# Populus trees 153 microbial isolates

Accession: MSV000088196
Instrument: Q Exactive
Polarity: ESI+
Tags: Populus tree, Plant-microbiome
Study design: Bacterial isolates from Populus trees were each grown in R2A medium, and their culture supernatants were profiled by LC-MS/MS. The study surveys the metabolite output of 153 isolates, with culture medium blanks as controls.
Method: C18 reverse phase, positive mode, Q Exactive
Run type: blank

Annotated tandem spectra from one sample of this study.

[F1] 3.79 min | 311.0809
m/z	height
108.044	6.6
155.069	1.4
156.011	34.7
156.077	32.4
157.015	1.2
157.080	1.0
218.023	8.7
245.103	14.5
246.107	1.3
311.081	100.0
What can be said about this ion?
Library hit: Sulfadimethoxine; C12H14N4O4S; [M+H]+; COc1cc(NS(=O)(=O)c2ccc(N)cc2)nc(OC)n1. A positional isomer or stereoisomer could give the same spectrum. (Benzenoids / Benzene and substituted derivatives).
Peak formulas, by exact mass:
311.081 = C12H15N4O4S+ (precursor)
245.103 = C12H13N4O2+
218.023 = C6H8N3O4S+ (piece *S(=O)(=O)Nc1cc(OC)nc(OC)n1)
156.077 = C6H10N3O2+ (piece *Nc1cc(OC)nc(OC)n1)
156.011 = C6H6NO2S+ (piece *S(=O)(=O)c1ccc(N)cc1)
108.044 = C6H6NO+

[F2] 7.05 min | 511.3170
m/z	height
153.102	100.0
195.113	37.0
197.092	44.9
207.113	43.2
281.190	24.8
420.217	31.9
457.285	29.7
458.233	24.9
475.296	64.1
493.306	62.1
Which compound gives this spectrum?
Composition C30H43N2O5+; not identified further. Confidence 0.99.
Peak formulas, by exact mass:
493.306 = C30H41N2O4+
475.296 = C30H39N2O3+
457.285 = C30H37N2O2+
281.190 = C20H25O+
207.113 = C11H15N2O2+
197.092 = C9H13N2O3+
195.113 = C10H15N2O2+
153.102 = C8H13N2O+

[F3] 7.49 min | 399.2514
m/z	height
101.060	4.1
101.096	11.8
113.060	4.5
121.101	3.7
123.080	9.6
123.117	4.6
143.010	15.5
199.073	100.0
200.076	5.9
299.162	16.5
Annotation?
Tentative: Tri(butoxyethyl)phosphate (C18H39O7P, [M+H]+), CCCCOCCOP(=O)(OCCOCCCC)OCCOCCCC, or a close isomer. Belongs to Organic acids and derivatives > Organic phosphoric acids and derivatives.
Peak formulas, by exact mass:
299.162 = C12H28O6P+
199.073 = C6H16O5P+
143.010 = C2H8O5P+
